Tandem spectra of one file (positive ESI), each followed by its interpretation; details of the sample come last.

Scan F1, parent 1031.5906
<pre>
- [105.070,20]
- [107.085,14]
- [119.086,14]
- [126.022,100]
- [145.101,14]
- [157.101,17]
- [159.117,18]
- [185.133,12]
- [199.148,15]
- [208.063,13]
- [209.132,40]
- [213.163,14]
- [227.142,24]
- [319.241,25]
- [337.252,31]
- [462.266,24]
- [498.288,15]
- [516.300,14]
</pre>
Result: Ion formula C52H91N2O14S2+; adduct and structure open. Class: Steroids and steroid derivatives. Observed at 332 s.
Fragment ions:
m/z 105.070 C8H9+
m/z 107.085 C8H11+
m/z 119.086 C9H11+
m/z 126.022 C2H8NO3S+
m/z 145.101 C11H13+
m/z 157.101 C12H13+
m/z 159.117 C12H15+
m/z 185.133 C14H17+
m/z 199.148 C15H19+
m/z 208.063 C7H14NO4S+
m/z 213.163 C16H21+
m/z 227.142 C16H19O+
m/z 462.266 C26H40NO4S+
m/z 498.288 C26H44NO6S+
Chance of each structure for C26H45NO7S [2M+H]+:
Taurocholic acid, CC(CCC(=O)NCCS(=O)(=O)O)C1CCC2C3C(O)CC4CC(O)CCC4(C)C3CC(O)C12C: 0.30
taurohyocholic acid, CC(CCC(=O)NCCS(=O)(=O)O)C1CCC2C3C(O)C(O)C4CC(O)CCC4(C)C3CCC12C: 0.05
CC(CCC(=O)NCCS(=O)(=O)O)C1CCC2(O)C3C(O)CC4CC(O)CCC4(C)C3CCC12C: 0.04
CC(CCC(=O)NCCS(=O)(=O)O)C1C(O)CC2C3C(O)CC4CC(O)CCC4(C)C3CCC21C: 0.04
none of these: 0.57

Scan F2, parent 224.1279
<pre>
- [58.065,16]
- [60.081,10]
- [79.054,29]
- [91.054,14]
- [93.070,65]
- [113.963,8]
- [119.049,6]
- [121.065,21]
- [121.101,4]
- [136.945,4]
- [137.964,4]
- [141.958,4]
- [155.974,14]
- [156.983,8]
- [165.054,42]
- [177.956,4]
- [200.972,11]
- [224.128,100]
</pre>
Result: Ion formula C12H18NO3+; adduct and structure open. Observed at 334 s.
Fragment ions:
m/z 58.065 C3H8N+
m/z 60.081 C3H10N+
m/z 79.054 C6H7+
m/z 91.054 C7H7+
m/z 93.070 C7H9+
m/z 119.049 C8H7O+
m/z 121.065 C8H9O+
m/z 121.101 C9H13+
m/z 165.054 C9H9O3+ (C3H9N lost)
m/z 224.128 precursor

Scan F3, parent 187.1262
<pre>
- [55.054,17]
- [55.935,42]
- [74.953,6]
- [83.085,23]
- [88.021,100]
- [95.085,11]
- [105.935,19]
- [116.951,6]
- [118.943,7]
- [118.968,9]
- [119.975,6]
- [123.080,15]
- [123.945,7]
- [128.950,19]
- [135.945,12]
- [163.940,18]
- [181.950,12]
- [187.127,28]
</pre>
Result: Likely formula C9H18N2S ([M+H]+, ion C9H19N2S+). Observed at 335 s.
Fragment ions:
m/z 55.054 C4H7+
m/z 83.085 C6H11+
m/z 88.021 C3H6NS+ (C6H13N lost)
m/z 95.085 C7H11+ (C2H8N2S lost)
m/z 187.127 precursor
Chance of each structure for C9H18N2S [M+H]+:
3-cyclohexyl-1,1-dimethylthiourea, CN(C)C(=S)NC1CCCCC1: 0.56
none of these: 0.44

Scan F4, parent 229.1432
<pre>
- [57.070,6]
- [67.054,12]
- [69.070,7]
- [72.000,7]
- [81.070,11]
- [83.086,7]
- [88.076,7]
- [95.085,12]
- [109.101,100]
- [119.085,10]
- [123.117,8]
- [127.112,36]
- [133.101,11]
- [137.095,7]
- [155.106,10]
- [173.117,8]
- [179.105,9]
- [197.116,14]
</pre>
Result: Likely formula C12H20O4 ([M+H]+, ion C12H21O4+). Class: Keto acids and derivatives. Observed at 333 s.
Fragment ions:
m/z 57.070 C4H9+
m/z 67.054 C5H7+
m/z 69.070 C5H9+
m/z 81.070 C6H9+
m/z 83.086 C6H11+
m/z 95.085 C7H11+
m/z 109.101 C8H13+
m/z 119.085 C9H11+
m/z 123.117 C9H15+
m/z 127.112 C8H15O+
m/z 133.101 C10H13+ (C2H8O4 lost)
m/z 137.095 C9H13O+ (C3H8O3 lost)
m/z 155.106 C9H15O2+ (C3H6O2 lost)
m/z 173.117 C9H17O3+ (C3H4O lost)
m/z 179.105 C11H15O2+ (CH6O2 lost)

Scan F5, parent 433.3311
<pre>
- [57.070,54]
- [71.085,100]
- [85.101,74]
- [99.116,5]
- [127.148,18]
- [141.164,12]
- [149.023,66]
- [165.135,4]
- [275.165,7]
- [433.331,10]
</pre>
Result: Ion formula C27H45O4+; adduct and structure open. Class: Benzene and substituted derivatives. Observed at 334 s.
Fragment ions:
m/z 57.070 C4H9+
m/z 71.085 C5H11+
m/z 85.101 C6H13+
m/z 99.116 C7H15+
m/z 127.148 C9H19+
m/z 141.164 C10H21+
m/z 149.023 C8H5O3+
m/z 433.331 precursor

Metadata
Organism or sample type: Mus musculus
Instrument: Q Exactive
Data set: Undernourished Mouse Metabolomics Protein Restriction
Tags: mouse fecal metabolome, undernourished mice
